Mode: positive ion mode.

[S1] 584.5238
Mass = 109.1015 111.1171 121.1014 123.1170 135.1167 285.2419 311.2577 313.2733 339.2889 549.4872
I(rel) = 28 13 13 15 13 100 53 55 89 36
annotation = [C8H13+] [C8H15+] - [C9H15+] [C10H15+] [C17H33O3+] [C19H35O3+] [C19H37O3+] [C21H39O3+] [C35H65O4+ (H2O + NH3 lost)]
Result: DG 32:1, C35H66O5, [M+NH4]+; diacylglycerol by its class-specific fragments. Retention time: 9.0 min.

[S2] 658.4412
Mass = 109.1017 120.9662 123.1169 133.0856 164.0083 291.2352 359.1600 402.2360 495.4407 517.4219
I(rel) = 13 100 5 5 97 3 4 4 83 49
annotation = [C8H13+] - [C9H15+] - - - [C17H28O6P+] - [C31H59O4+] -
Result: [M+H]+ of PE 30:3, C35H64NO8P (rule-based lipid annotation). Retention time: 8.0 min.

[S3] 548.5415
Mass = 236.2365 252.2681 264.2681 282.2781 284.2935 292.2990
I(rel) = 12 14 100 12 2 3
annotation = [C16H30N+] [C17H34N+] [C18H34N+] [C18H36NO+] - -
Result: Fragments are those of a ceramide. Mass fits Cer 18:1;O2/18:0, C36H71NO3, as [M+H-H2O]+. Double-bond positions are not determined. Retention time: 9.2 min.

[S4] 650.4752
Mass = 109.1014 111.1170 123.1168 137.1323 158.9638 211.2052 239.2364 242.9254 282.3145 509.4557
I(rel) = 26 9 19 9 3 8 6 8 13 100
annotation = [C8H13+] [C8H15+] [C9H15+] [C10H17+] - [C14H27O+] [C16H31O+] - [C19H40N+] [C32H61O4+]
Result: phosphatidylethanolamine; PE 29:0; C34H68NO8P; [M+H]+. Retention time: 11.5 min.

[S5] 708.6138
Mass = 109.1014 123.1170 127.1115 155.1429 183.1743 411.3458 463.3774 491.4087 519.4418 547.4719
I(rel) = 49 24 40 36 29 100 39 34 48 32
annotation = [C8H13+] [C9H15+] [C8H15O+] [C10H19O+] [C12H23O+] [C25H47O4+] [C29H51O4+] [C31H55O4+] [C33H59O4+] [C35H63O4+]
Result: triacylglycerol; TG 40:2; C43H78O6; [M+NH4]+. Retention time: 10.1 min.

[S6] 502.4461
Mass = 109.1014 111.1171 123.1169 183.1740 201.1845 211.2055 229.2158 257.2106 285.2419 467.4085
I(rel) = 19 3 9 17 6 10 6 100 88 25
annotation = [C8H13+] - [C9H15+] [C12H23O+] [C12H25O2+] [C14H27O+] [C14H29O2+] [C15H29O3+] [C17H33O3+] [C29H55O4+ (H2O + NH3 lost)]
Result: diacylglycerol; DG 12:0_14:0; C29H56O5; [M+NH4]+. Retention time: 8.5 min.

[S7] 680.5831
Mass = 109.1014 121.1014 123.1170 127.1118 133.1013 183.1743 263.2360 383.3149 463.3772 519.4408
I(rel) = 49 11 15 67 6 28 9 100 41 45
annotation = [C8H13+] - [C9H15+] [C8H15O+] [C10H13+] [C12H23O+] [C18H31O+] [C23H43O4+] [C29H51O4+] [C33H59O4+]
Result: triacylglycerol; TG 38:2; C41H74O6; [M+NH4]+. Retention time: 9.5 min.

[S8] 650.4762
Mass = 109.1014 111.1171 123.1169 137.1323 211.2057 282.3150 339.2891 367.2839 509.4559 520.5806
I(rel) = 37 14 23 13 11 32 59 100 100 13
annotation = [C8H13+] [C8H15+] [C9H15+] [C10H17+] [C14H27O+] [C19H40N+] [C21H39O3+] [C22H39O4+] [C32H61O4+] -
Result: Lipid: PE 29:0 (C34H68NO8P, [M+H]+). Retention time: 8.3 min.

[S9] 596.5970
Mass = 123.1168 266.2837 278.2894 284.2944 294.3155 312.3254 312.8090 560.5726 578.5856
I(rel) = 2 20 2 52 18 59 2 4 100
annotation = [C9H15+] [C18H36N+] - [C18H38NO+] [C20H40N+] [C20H42NO+] - - [C38H76NO2+ (H2O lost)]
Result: [M+H]+ of Cer 38:0;O2, C38H77NO3; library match, given at the level the spectrum supports. Belongs to ceramide. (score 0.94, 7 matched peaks). Retention time: 10.3 min.

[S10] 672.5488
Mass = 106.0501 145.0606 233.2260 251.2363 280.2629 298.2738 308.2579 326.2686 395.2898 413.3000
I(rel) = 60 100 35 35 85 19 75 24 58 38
annotation = [C3H8NO3+] [C5H9N2O3+] [C17H29+] [C17H31O+] [C18H34NO+] - [C19H34NO2+] - - [C22H41N2O5+]
Result: Tentative: NAGlySer with 2 chains, 32:0 in total (C37H70N2O7, [M+NH4]+). Retention time: 8.5 min.

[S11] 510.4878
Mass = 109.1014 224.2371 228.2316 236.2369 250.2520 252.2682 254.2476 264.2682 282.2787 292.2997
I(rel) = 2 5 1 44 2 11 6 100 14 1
annotation = - [C15H30N+] - [C16H30N+] - [C17H34N+] [C16H32NO+] [C18H34N+] [C18H36NO+] -
Result: Level 3: Cer 32:1;O2 | C32H63NO3 | [M+H]+. Retention time: 8.4 min.

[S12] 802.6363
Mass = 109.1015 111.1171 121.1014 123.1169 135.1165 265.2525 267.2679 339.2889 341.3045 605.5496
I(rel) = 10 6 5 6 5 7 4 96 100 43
annotation = [C8H13+] [C8H15+] - [C9H15+] [C10H15+] [C18H33O+] [C18H35O+] [C21H39O3+] [C21H41O3+] [C39H73O4+]
Result: Level 3: MGDG 18:0_18:1 | C45H84O10 | [M+NH4]+. Retention time: 9.2 min.

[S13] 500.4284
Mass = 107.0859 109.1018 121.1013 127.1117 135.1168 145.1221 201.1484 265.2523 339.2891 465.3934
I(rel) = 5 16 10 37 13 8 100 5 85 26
annotation = [C8H11+] [C8H13+] - [C8H15O+] [C10H15+] [C8H17O2+] [C11H21O3+] [C18H33O+] [C21H39O3+] [C29H53O4+ (H2O + NH3 lost)]
Result: [M+NH4]+ of DG 8:0_18:1, C29H54O5 (rule-based lipid annotation). Retention time: 8.2 min.

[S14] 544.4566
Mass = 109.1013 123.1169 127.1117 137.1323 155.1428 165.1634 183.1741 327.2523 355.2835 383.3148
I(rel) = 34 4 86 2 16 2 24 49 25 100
annotation = [C8H13+] - [C8H15O+] [C10H17+] [C10H19O+] - - [C19H35O4+] [C21H39O4+] [C23H43O4+]
Result: Tentative: TG 28:0 (C31H58O6, [M+NH4]+). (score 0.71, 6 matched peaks). Retention time: 8.6 min.

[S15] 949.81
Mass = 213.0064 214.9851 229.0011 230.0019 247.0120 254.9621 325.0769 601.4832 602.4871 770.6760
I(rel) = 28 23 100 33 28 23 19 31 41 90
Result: Unassigned. Retention time: 9.6 min.

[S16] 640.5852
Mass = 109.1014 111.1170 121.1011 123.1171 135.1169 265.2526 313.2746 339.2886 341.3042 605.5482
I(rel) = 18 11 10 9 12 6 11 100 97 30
annotation = [C8H13+] [C8H15+] - [C9H15+] [C10H15+] [C18H33O+] [C19H37O3+] [C21H39O3+] [C21H41O3+] [C39H73O4+ (H2O + NH3 lost)]
Result: Level 3: DG 18:0_18:1 | C39H74O5 | [M+NH4]+. Retention time: 9.9 min.

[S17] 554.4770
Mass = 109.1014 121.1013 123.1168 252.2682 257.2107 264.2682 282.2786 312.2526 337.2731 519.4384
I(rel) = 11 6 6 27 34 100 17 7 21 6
annotation = [C8H13+] - [C9H15+] [C17H34N+] [C15H29O3+] [C18H34N+] [C18H36NO+] [C18H34NO3+] [C21H37O3+] [C33H59O4+ (H2O + NH3 lost)]
Result: Level 4: C33H64NO5+. Retention time: 8.5 min.

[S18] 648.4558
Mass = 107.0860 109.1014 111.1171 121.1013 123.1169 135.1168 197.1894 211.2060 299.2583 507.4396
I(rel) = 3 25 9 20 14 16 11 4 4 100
annotation = - [C8H13+] [C8H15+] - [C9H15+] [C10H15+] [C13H25O+] - - [C32H59O4+]
Result: Lipid: PE 29:1 (C34H66NO8P, [M+H]+). Sum composition; the individual chains are not resolved. Retention time: 7.8 min.

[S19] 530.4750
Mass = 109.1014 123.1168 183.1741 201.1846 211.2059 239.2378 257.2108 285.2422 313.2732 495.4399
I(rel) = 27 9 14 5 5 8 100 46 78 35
annotation = [C8H13+] [C9H15+] [C12H23O+] [C12H25O2+] [C14H27O+] [C16H31O+] [C15H29O3+] [C17H33O3+] [C19H37O3+] [C31H59O4+ (H2O + NH3 lost)]
Result: Fragments are those of a diacylglycerol. Mass fits DG 28:0, C31H60O5, as [M+NH4]+. Retention time: 8.7 min.

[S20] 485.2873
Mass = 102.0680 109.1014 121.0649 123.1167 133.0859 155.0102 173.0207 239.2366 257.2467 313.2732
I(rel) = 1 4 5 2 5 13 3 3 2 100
annotation = - [C8H13+] - - - [C3H8O5P+] [C3H10O6P+] [C16H31O+] [C16H33O2+] [C19H37O3+]
Result: Tentative: LPG 16:0 (C22H45O9P, [M+H]+). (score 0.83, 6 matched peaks). Retention time: 5.7 min.

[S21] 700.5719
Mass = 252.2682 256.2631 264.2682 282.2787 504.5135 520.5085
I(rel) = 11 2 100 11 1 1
annotation = [C17H34N+] - [C18H34N+] [C18H36NO+] - -
Result: hexosylceramide; HexCer 18:1;O2/16:0; C40H77NO8; [M+H]+. Retention time: 8.2 min.

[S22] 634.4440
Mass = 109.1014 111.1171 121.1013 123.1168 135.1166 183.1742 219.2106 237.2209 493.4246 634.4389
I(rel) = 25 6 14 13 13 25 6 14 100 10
annotation = [C8H13+] [C8H15+] - [C9H15+] [C10H15+] [C12H23O+] [C16H27+] [C16H29O+] [C31H57O4+] [C33H65NO8P+ precursor]
Result: Fragments are those of a phosphatidylethanolamine. Mass fits PE 28:1, C33H64NO8P, as [M+H]+. Retention time: 7.5 min.

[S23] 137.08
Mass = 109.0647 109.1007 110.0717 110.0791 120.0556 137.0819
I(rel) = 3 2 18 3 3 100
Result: Unassigned. Retention time: 10.9 min.

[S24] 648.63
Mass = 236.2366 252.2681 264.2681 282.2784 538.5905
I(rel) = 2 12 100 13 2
annotation = - [C17H34N+] [C18H34N+] [C18H36NO+] -
Result: Fragments are those of a ceramide. Mass fits Cer 18:1;O2/24:1, C42H81NO3, as [M+H]+. Retention time: 10.6 min.

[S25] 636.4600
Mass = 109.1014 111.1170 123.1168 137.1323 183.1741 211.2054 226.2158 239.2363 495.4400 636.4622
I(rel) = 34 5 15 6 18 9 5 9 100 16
annotation = [C8H13+] [C8H15+] [C9H15+] [C10H17+] [C12H23O+] [C14H27O+] [C14H28NO+] [C16H31O+] [C31H59O4+] [C33H67NO8P+ precursor]
Result: Lipid: PE 28:0 (C33H66NO8P, [M+H]+). Only the total of carbons and double bonds is known. Retention time: 8.0 min.

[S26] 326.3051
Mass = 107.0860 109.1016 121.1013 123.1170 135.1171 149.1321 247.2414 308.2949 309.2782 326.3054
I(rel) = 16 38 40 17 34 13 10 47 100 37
annotation = [C8H11+] [C8H13+] - [C9H15+] [C10H15+] [C11H17+] - [C20H38NO+ (H2O lost)] [C20H37O2+ (NH3 lost)] [C20H40NO2+ precursor]
Result: C20H39NO2, [M+H]+: NAE 18:1 or an isomer (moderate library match). Retention time: 6.3 min.

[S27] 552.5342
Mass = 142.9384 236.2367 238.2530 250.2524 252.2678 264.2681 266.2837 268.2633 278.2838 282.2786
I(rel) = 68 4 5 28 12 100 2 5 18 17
annotation = - [C16H30N+] [C16H32N+] [C17H32N+] [C17H34N+] [C18H34N+] - [C17H34NO+] [C19H36N+] [C18H36NO+]
Result: Head-group and chain ions give ceramide: Cer 18:1;O2/17:0, C35H69NO3, [M+H]+. Retention time: 9.0 min.

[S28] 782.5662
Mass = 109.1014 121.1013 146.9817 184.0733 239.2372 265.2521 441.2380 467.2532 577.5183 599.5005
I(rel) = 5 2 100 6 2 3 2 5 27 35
annotation = [C8H13+] - [C2H5NaO4P+] - [C16H31O+] [C18H33O+] [C21H39NaO6P+] [C23H41NaO6P+] - -
Result: [M+Na]+ of C42H82NO8P. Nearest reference: PC 34:1; the fit is partial. Retention time: 7.0 min.

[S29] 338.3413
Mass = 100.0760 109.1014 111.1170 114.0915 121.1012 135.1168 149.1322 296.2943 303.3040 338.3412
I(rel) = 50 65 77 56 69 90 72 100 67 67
annotation = [C5H10NO+] [C8H13+] [C8H15+] [C6H12NO+] - [C10H15+] [C11H17+] [C19H38NO+ (C3H6 lost)] [C22H39+ (H2O + NH3 lost)] [C22H44NO+ precursor]
Result: C22H44NO+ fits the precursor and fragments; [M+H]+ of C22H43NO. Structure not assigned. Retention time: 7.6 min.

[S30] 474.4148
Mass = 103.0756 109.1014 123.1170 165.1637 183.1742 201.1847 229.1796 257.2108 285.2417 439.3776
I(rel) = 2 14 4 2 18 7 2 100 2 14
annotation = - [C8H13+] - - [C12H23O+] [C12H25O2+] - [C15H29O3+] - [C27H51O4+ (H2O + NH3 lost)]
Result: Level 3: DG 12:0_12:0 | C27H52O5 | [M+NH4]+. Retention time: 8.2 min.

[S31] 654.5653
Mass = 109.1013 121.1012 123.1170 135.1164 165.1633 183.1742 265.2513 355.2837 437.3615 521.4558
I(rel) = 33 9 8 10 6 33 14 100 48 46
annotation = [C8H13+] - [C9H15+] [C10H15+] [C12H21+] [C12H23O+] [C18H33O+] [C21H39O4+] [C27H49O4+] [C33H61O4+]
Result: Lipid: TG 36:1 (C39H72O6, [M+NH4]+). Retention time: 9.6 min.

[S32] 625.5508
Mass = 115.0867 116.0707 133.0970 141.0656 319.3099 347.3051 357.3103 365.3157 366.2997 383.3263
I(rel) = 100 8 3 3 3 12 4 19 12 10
annotation = [C5H11N2O+] [C5H10NO2+] [C5H13N2O2+] [C6H9N2O2+] [C21H39N2+] - [C20H41N2O3+] [C22H41N2O2+] [C22H40NO3+] [C22H43N2O3+]
Result: C37H72N2O5, [M+H]+: NAOrn with 2 chains, 32:0 in total or an isomer (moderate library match). Retention time: 7.3 min.

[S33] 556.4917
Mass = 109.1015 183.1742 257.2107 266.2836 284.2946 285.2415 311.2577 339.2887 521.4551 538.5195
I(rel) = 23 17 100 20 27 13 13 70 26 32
annotation = [C8H13+] [C12H23O+] [C15H29O3+] [C18H36N+] [C18H38NO+] [C17H33O3+] [C19H35O3+] [C21H39O3+] [C33H61O4+ (H2O + NH3 lost)] -
Result: Level 4: C33H66NO5+. Retention time: 8.7 min.

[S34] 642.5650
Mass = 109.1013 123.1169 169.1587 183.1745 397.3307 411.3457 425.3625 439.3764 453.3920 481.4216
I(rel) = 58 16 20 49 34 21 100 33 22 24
annotation = [C8H13+] [C9H15+] [C11H21O+] [C12H23O+] [C24H45O4+] [C25H47O4+] [C26H49O4+] [C27H51O4+] [C28H53O4+] -
Result: Lipid: TG 35:0 (C38H72O6, [M+NH4]+). Retention time: 9.7 min.

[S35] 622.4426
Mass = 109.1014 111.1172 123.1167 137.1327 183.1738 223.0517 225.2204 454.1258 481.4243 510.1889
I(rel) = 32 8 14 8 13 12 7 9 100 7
annotation = [C8H13+] [C8H15+] [C9H15+] [C10H17+] [C12H23O+] [C11H12O3P+] [C15H29O+] - [C30H57O4+] -
Result: PE 27:0, C32H64NO8P, [M+H]+; phosphatidylethanolamine by its class-specific fragments. Retention time: 7.7 min.

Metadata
Organisms in the study include: Homo sapiens, Felis catus
Acquired on: qExactive
Run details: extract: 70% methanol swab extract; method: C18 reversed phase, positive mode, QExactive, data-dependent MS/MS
Title: Fermentation Festival Samples GNPS
Repository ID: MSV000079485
